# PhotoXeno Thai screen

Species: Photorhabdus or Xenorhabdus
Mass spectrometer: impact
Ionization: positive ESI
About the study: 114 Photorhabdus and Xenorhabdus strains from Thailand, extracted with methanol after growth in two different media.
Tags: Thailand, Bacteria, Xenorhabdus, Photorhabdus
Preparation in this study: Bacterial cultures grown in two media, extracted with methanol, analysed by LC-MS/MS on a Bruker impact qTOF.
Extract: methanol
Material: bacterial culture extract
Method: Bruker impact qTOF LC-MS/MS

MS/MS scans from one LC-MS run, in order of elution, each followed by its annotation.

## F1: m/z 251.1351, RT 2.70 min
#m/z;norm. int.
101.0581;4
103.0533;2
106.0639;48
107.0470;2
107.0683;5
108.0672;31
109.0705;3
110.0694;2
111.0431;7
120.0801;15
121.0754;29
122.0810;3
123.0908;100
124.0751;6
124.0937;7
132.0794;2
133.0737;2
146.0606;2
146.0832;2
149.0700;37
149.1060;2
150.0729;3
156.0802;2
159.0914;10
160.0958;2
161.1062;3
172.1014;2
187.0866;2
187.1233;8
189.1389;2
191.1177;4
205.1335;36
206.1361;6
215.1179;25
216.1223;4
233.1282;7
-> C13H19N2O3+; most likely C13H18N2O3 as [M+H]+. No structure assigned. Confidence 0.99.
Peak assignments: 101.0581 C5H9O2+ (loss of C8H10N2O) | 106.0639 C7H8N+ (loss of C6H11NO3) | 111.0431 C6H7O2+ (loss of C7H12N2O) | 120.0801 C8H10N+ (loss of C5H9NO3) | 121.0754 C7H9N2+ (loss of C6H10O3) | 123.0908 C7H11N2+ (loss of C6H8O3) | 124.0751 C7H10NO+ (loss of C6H9NO2) | 149.0700 C8H9N2O+ (loss of C5H10O2) | 159.0914 C10H11N2+ (loss of C3H8O3) | 187.1233 C12H15N2+ (loss of CH2O2 + H2O) | 205.1335 C12H17N2O+ (loss of CH2O2) | 215.1179 C13H15N2O+ (loss of 2 H2O) | 233.1282 C13H17N2O2+ (loss of H2O)

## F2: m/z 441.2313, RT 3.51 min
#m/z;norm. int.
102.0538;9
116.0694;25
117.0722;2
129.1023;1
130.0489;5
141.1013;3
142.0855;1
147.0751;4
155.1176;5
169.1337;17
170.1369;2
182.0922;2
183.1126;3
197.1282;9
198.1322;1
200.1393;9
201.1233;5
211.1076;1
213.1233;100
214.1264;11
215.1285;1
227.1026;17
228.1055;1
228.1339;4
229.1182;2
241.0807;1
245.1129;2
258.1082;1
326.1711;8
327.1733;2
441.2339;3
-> C20H33N4O7+; most likely C20H32N4O7 as [M+H]+. No structure assigned. Confidence 0.99.
Peak assignments: 102.0538 C4H8NO2+ | 116.0694 C5H10NO2+ | 130.0489 C5H8NO3+ | 147.0751 C5H11N2O3+ | 155.1176 C8H15N2O+ | 169.1337 C9H17N2O+ | 197.1282 C10H17N2O2+ | 200.1393 C9H18N3O2+ | 201.1233 C9H17N2O3+ | 213.1233 C10H17N2O3+ | 228.1339 C10H18N3O3+ | 326.1711 C15H24N3O5+ (loss of C5H9NO2) | 441.2339 precursor

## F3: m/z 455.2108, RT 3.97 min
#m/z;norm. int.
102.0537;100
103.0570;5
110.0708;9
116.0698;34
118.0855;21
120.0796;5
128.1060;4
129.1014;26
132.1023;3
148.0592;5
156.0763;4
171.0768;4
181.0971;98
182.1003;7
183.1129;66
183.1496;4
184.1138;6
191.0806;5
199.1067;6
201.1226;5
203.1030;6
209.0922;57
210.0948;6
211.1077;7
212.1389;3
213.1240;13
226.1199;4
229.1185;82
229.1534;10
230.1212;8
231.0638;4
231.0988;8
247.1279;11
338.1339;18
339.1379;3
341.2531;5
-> Composition C20H31N4O8+; not identified further. Confidence 0.93.
Peak assignments: 102.0537 C4H8NO2+ | 110.0708 C5H8N3+ | 116.0698 C5H10NO2+ | 118.0855 C5H12NO2+ | 120.0796 C8H10N+ | 148.0592 C5H10NO4+ | 171.0768 C7H11N2O3+ | 181.0971 C9H13N2O2+ | 183.1129 C9H15N2O2+ | 191.0806 C10H11N2O2+ | 199.1067 C9H15N2O3+ | 201.1226 C9H17N2O3+ | 203.1030 C8H15N2O4+ | 209.0922 C10H13N2O3+ | 211.1077 C10H15N2O3+ | 229.1534 C11H21N2O3+ | 247.1279 C10H19N2O5+ | 338.1339 C15H20N3O6+ (loss of C5H11NO2)

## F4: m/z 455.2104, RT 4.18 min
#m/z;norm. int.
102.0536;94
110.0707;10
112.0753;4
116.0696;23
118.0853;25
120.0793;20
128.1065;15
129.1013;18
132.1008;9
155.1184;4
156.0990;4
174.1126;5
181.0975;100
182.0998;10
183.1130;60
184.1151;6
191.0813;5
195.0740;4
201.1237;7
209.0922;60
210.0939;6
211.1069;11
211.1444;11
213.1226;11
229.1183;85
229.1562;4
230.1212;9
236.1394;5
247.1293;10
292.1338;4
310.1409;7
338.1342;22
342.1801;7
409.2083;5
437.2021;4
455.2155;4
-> Composition C20H31N4O8+; not identified further. Confidence 0.93.
Peak assignments: 102.0536 C4H8NO2+ | 110.0707 C5H8N3+ | 112.0753 C6H10NO+ | 116.0696 C5H10NO2+ | 118.0853 C5H12NO2+ | 120.0793 C8H10N+ | 128.1065 C7H14NO+ | 132.1008 C6H14NO2+ | 155.1184 C8H15N2O+ | 174.1126 C8H16NO3+ | 181.0975 C9H13N2O2+ | 183.1130 C9H15N2O2+ | 191.0813 C10H11N2O2+ | 195.0740 C9H11N2O3+ | 201.1237 C9H17N2O3+ | 209.0922 C10H13N2O3+ | 211.1069 C10H15N2O3+ | 213.1226 C10H17N2O3+ | 229.1562 C16H21O+ | 292.1338 C19H18NO2+ (loss of CH13N3O6) | 338.1342 C15H20N3O6+ (loss of C5H11NO2) | 342.1801 C19H24N3O3+ (loss of CH7NO5) | 409.2083 C19H29N4O6+ (loss of CH2O2) | 437.2021 C20H29N4O7+ (loss of H2O) | 455.2155 precursor

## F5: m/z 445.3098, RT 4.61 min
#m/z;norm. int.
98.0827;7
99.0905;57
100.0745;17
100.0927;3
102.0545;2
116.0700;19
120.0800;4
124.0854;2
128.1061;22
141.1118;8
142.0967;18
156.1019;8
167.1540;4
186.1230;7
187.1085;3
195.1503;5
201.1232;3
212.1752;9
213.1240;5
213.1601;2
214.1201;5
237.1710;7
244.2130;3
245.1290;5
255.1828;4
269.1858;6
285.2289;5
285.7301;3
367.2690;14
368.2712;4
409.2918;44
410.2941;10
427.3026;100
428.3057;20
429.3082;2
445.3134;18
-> Composition C20H41N6O5+; not identified further. This ion alone may not settle the call. Confidence 0.94.
Peak assignments: 99.0905 C5H11N2+ | 100.0745 C5H10NO+ | 116.0700 C5H10NO2+ | 128.1061 C7H14NO+ | 141.1118 C6H13N4+ | 156.1019 C8H14NO2+ | 167.1540 C10H19N2+ | 186.1230 C8H16N3O2+ | 195.1503 C11H19N2O+ | 212.1752 C11H22N3O+ | 214.1201 C14H16NO+ | 367.2690 C19H35N4O3+ (loss of CH6N2O2) | 409.2918 C20H37N6O3+ (loss of 2 H2O) | 427.3026 C20H39N6O4+ (loss of H2O) | 445.3134 precursor

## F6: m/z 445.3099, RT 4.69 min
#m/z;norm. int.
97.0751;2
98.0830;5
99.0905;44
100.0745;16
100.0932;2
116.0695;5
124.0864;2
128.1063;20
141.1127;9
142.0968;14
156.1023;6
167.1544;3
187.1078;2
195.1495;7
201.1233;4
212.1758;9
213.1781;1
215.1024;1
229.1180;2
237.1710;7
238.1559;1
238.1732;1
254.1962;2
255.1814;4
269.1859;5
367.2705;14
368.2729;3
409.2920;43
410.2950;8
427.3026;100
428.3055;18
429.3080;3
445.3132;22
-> Composition C20H41N6O5+; not identified further. This ion alone may not settle the call. Confidence 0.94.
Peak assignments: 99.0905 C5H11N2+ | 100.0745 C5H10NO+ | 116.0695 C5H10NO2+ | 128.1063 C7H14NO+ | 141.1127 C6H13N4+ | 156.1023 C8H14NO2+ | 195.1495 C11H19N2O+ | 212.1758 C11H22N3O+ | 367.2705 C19H35N4O3+ (loss of CH6N2O2) | 409.2920 C20H37N6O3+ (loss of 2 H2O) | 427.3026 C20H39N6O4+ (loss of H2O) | 445.3132 precursor

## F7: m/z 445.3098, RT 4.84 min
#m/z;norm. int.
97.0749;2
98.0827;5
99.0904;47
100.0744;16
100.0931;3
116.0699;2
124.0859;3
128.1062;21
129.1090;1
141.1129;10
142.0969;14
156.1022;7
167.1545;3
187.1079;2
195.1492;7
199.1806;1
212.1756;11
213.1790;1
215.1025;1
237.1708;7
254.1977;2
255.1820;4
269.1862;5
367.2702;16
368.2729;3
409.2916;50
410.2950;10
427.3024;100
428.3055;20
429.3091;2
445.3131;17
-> Composition C20H41N6O5+; not identified further. This ion alone may not settle the call. Confidence 0.93.
Peak assignments: 99.0904 C5H11N2+ | 100.0744 C5H10NO+ | 128.1062 C7H14NO+ | 141.1129 C6H13N4+ | 156.1022 C8H14NO2+ | 195.1492 C11H19N2O+ | 212.1756 C11H22N3O+ | 367.2702 C19H35N4O3+ (loss of CH6N2O2) | 409.2916 C20H37N6O3+ (loss of 2 H2O) | 427.3024 C20H39N6O4+ (loss of H2O) | 445.3131 precursor

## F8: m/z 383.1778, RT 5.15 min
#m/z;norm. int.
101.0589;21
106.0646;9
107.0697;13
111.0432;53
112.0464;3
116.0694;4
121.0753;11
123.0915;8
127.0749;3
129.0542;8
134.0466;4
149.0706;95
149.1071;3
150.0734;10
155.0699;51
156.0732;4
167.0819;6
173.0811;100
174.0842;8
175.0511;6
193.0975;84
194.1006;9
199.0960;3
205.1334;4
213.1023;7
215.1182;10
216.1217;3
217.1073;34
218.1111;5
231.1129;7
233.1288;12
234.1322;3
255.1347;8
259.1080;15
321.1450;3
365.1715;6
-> C18H27N2O7+; most likely C18H26N2O7 as [M+H]+. No structure assigned. Class: Benzene and substituted derivatives. Confidence 0.96.
Peak assignments: 101.0589 C5H9O2+ | 106.0646 C7H8N+ | 107.0697 C4H11O3+ | 111.0432 C6H7O2+ | 116.0694 C5H10NO2+ | 121.0753 C7H9N2+ | 123.0915 C7H11N2+ | 129.0542 C6H9O3+ | 149.0706 C8H9N2O+ | 155.0699 C8H11O3+ | 167.0819 C8H11N2O2+ | 173.0811 C8H13O4+ | 193.0975 C10H13N2O2+ (loss of C8H14O5) | 215.1182 C13H15N2O+ (loss of C5H12O6) | 217.1073 C10H17O5+ (loss of C8H10N2O2) | 231.1129 C13H15N2O2+ (loss of C5H12O5) | 233.1288 C13H17N2O2+ (loss of C5H10O5) | 365.1715 C18H25N2O6+ (loss of H2O)

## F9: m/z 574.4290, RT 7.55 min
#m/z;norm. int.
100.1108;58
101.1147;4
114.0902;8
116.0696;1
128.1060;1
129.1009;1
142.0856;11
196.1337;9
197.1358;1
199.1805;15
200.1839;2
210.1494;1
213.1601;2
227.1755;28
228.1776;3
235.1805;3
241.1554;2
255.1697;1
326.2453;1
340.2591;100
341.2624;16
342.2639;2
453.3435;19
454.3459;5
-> C32H56N5O4+; most likely C32H55N5O4 as [M+H]+. No structure assigned. Confidence 0.98.
Peak assignments: 100.1108 C6H14N+ | 114.0902 C6H12NO+ | 196.1337 C11H18NO2+ | 199.1805 C11H23N2O+
Structure candidates for C32H55N5O4 [M+H]+, most likely first: 0.13 CC(C)C(NC(=O)C(C(C)C)N(C)C)C(=O)N(C)C(C(=O)N(C)C(C(=O)NCCc1ccccc1)C(C)C)C(C)C (in silico) | 0.12 Rhabdopeptide 2, CNC(C(=O)N(C)C(CC(C)C)C(=O)NC(C(=O)N(C)C(C(=O)NCCc1ccccc1)C(C)C)C(C)C)C(C)C | 0.10 Rhabdopeptide 1, CNC(CC(C)C)C(=O)N(C)C(C(=O)NC(C(=O)N(C)C(C(=O)NCCc1ccccc1)C(C)C)C(C)C)C(C)C | 0.08 CNC(CC(C)C)C(=O)NC(C(=O)N(C)C(C(=O)N(C)C(C(=O)NCCc1ccccc1)C(C)C)C(C)C)C(C)C | 0.57 not listed

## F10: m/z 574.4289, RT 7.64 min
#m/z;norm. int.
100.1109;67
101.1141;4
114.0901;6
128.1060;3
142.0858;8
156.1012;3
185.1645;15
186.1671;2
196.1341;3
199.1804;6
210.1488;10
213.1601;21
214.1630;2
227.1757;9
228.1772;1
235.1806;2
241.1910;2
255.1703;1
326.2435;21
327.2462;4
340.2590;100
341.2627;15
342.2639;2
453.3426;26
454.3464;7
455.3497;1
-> C32H56N5O4+; most likely C32H55N5O4 as [M+H]+. No structure assigned. Confidence 0.98.
Peak assignments: 100.1109 C6H14N+ | 114.0901 C6H12NO+ | 185.1645 C10H21N2O+ | 199.1804 C11H23N2O+ | 210.1488 C12H20NO2+
Structure candidates for C32H55N5O4 [M+H]+, most likely first: 0.13 CC(C)C(NC(=O)C(C(C)C)N(C)C)C(=O)N(C)C(C(=O)N(C)C(C(=O)NCCc1ccccc1)C(C)C)C(C)C (in silico) | 0.12 Rhabdopeptide 2, CNC(C(=O)N(C)C(CC(C)C)C(=O)NC(C(=O)N(C)C(C(=O)NCCc1ccccc1)C(C)C)C(C)C)C(C)C | 0.10 Rhabdopeptide 1, CNC(CC(C)C)C(=O)N(C)C(C(=O)NC(C(=O)N(C)C(C(=O)NCCc1ccccc1)C(C)C)C(C)C)C(C)C | 0.08 CNC(CC(C)C)C(=O)NC(C(=O)N(C)C(C(=O)N(C)C(C(=O)NCCc1ccccc1)C(C)C)C(C)C)C(C)C | 0.57 not listed

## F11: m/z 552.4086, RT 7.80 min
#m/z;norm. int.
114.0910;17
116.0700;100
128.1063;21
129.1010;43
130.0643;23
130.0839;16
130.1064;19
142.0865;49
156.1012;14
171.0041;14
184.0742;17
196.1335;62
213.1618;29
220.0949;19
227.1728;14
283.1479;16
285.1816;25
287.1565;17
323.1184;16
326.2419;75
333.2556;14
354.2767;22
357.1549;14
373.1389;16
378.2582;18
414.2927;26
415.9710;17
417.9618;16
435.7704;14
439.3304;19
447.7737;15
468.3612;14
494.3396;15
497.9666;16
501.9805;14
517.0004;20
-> Composition C29H54N5O5+; not identified further. This ion alone may not settle the call. Confidence 0.95.
Peak assignments: 114.0910 C6H12NO+ | 116.0700 C5H10NO2+ | 128.1063 C7H14NO+ | 130.0643 C9H8N+ | 156.1012 C8H14NO2+ | 171.0041 C5H3N2O5+ | 184.0742 C12H10NO+ | 196.1335 C11H18NO2+ | 220.0949 C12H14NO3+ | 227.1728 C12H23N2O2+ | 283.1479 C22H19+ | 287.1565 C13H23N2O5+ | 326.2419 C17H32N3O3+ | 333.2556 C20H33N2O2+ | 354.2767 C19H36N3O3+ (loss of C10H18N2O2) | 378.2582 C22H36NO4+ (loss of C7H18N4O) | 414.2927 C21H40N3O5+ (loss of C8H14N2)

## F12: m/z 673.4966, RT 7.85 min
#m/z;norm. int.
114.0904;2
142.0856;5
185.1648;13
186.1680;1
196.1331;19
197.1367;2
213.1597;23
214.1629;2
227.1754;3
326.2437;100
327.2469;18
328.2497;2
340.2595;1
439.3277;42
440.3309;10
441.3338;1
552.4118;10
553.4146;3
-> C37H65N6O5+; most likely C37H64N6O5 as [M+H]+. No structure assigned. Class: Carboxylic acids and derivatives. Confidence 0.98.
Peak assignments: 185.1648 C10H21N2O+ | 196.1331 C11H18NO2+
Structure candidates for C37H64N6O5 [M+H]+, most likely first: 0.50 CNC(C(=O)NC(C(=O)N(C)C(C(=O)N(C)C(C(=O)N(C)C(C(=O)NCCc1ccccc1)C(C)C)C(C)C)C(C)C)C(C)C)C(C)C | 0.50 not listed

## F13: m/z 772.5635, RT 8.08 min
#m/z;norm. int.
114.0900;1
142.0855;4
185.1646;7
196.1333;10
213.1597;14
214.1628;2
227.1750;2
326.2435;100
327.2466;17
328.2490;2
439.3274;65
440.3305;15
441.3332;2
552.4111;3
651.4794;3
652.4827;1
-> C42H74N7O6+; most likely C42H73N7O6 as [M+H]+. No structure assigned. Confidence 0.95.
Peak assignments: 185.1646 C10H21N2O+ | 196.1333 C11H18NO2+
Structure candidates for C42H73N7O6 [M+H]+, most likely first: 0.12 Rhabdopeptide O, CNC(C(=O)NC(C(=O)N(C)C(C(=O)N(C)C(C(=O)NC(C(=O)N(C)C(C(=O)NCCc1ccccc1)C(C)C)C(C)C)C(C)C)C(C)C)C(C)C)C(C)C | 0.06 CNC(C(=O)NC(C(=O)N(C)C(C(=O)N(C)C(C(=O)N(C)C(C(=O)NC(C(=O)NCCc1ccccc1)C(C)C)C(C)C)C(C)C)C(C)C)C(C)C)C(C)C (in silico) | 0.82 not listed

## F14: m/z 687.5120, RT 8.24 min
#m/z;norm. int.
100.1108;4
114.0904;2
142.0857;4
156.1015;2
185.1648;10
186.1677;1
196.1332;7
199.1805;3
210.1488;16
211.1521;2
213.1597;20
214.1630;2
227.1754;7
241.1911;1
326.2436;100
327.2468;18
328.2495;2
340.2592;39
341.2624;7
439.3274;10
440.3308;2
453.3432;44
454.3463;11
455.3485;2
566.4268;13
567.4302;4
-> C38H67N6O5+; most likely C38H66N6O5 as [M+H]+. No structure assigned. Confidence 0.96.
Peak assignments: 185.1648 C10H21N2O+ | 196.1332 C11H18NO2+ | 210.1488 C12H20NO2+
Structure candidates for C38H66N6O5 [M+H]+, most likely first: 0.08 CNC(C(=O)NC(C(=O)N(C)C(C(=O)N(C)C(C(=O)N(C)C(CC(C)C)C(=O)NCCc1ccccc1)C(C)C)C(C)C)C(C)C)C(C)C (in silico) | 0.05 CNC(CC(C)C)C(=O)N(C)C(C(=O)NC(C(=O)N(C)C(C(=O)N(C)C(C(=O)NCCc1ccccc1)C(C)C)C(C)C)C(C)C)C(C)C | 0.05 CNC(CC(C)C)C(=O)NC(C(=O)N(C)C(C(=O)N(C)C(C(=O)N(C)C(C(=O)NCCc1ccccc1)C(C)C)C(C)C)C(C)C)C(C)C | 0.82 not listed

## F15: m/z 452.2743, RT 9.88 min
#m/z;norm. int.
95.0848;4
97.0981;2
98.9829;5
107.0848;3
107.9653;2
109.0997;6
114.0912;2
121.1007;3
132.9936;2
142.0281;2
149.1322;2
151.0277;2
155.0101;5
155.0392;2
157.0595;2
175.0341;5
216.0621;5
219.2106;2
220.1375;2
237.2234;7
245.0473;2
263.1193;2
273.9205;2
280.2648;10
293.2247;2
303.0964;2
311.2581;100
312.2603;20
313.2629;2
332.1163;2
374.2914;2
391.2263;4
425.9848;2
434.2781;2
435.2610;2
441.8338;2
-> Lipid: LPE 16:1 (C21H42NO7P, [M+H]+).
Peak assignments: 95.0848 C7H11+ | 98.9829 H4O4P+ | 109.0997 C8H13+ | 175.0341 C3H12O6P+ | 280.2648 C18H34NO+ (loss of C3H9O6P) | 311.2581 C19H35O3+ (loss of C2H8NO4P) | 391.2263 C19H36O6P+ (loss of C2H7NO)

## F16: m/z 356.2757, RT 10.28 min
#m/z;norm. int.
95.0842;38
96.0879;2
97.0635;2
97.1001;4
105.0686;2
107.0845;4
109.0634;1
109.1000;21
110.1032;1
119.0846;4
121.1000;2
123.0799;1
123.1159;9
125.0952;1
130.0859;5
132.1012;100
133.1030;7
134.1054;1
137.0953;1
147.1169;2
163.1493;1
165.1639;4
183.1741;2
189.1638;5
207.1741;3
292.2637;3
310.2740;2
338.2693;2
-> C20H38NO4+; most likely C20H37NO4 as [M+H]+. No structure assigned. Class: Carboxylic acids and derivatives. Confidence 0.96.
Peak assignments: 95.0842 C7H11+ | 97.1001 C7H13+ | 109.1000 C8H13+ | 119.0846 C9H11+ | 123.1159 C9H15+ | 130.0859 C6H12NO2+ | 132.1012 C6H14NO2+ | 165.1639 C12H21+ (loss of C8H17NO4) | 189.1638 C14H21+ (loss of C6H17NO4)

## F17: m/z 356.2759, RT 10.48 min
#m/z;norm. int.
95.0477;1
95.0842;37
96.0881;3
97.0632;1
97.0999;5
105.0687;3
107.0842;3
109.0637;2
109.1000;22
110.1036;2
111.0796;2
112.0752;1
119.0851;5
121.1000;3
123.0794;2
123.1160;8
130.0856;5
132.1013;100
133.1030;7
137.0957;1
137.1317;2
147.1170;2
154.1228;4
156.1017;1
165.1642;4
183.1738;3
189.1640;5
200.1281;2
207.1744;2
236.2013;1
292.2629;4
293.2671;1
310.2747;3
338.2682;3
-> C20H38NO4+; most likely C20H37NO4 as [M+H]+. No structure assigned. Confidence 0.96.
Peak assignments: 95.0842 C7H11+ | 97.0999 C7H13+ | 109.1000 C8H13+ | 119.0851 C9H11+ | 123.1160 C9H15+ | 130.0856 C6H12NO2+ | 132.1013 C6H14NO2+ | 154.1228 C9H16NO+ | 165.1642 C12H21+ (loss of C8H17NO4) | 189.1640 C14H21+ (loss of C6H17NO4) | 292.2629 C19H34NO+ (loss of CH2O2 + H2O)

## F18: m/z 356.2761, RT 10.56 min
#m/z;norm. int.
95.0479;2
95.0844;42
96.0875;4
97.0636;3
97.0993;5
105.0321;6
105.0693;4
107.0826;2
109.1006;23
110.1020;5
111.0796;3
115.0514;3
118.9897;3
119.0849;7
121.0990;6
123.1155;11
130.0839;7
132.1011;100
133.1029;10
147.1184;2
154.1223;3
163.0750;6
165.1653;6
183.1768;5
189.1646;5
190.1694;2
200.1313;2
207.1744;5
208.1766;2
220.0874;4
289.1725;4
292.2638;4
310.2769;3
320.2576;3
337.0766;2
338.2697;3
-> C20H38NO4+; most likely C20H37NO4 as [M+H]+. No structure assigned. Confidence 0.94.
Peak assignments: 95.0844 C7H11+ | 97.0993 C7H13+ | 105.0321 C7H5O+ | 109.1006 C8H13+ | 119.0849 C9H11+ | 121.0990 C9H13+ | 123.1155 C9H15+ | 130.0839 C6H12NO2+ | 132.1011 C6H14NO2+ | 163.0750 C10H11O2+ (loss of C10H27NO2) | 189.1646 C14H21+ (loss of C6H17NO4) | 207.1744 C14H23O+ (loss of C6H15NO3) | 292.2638 C19H34NO+ (loss of CH2O2 + H2O)
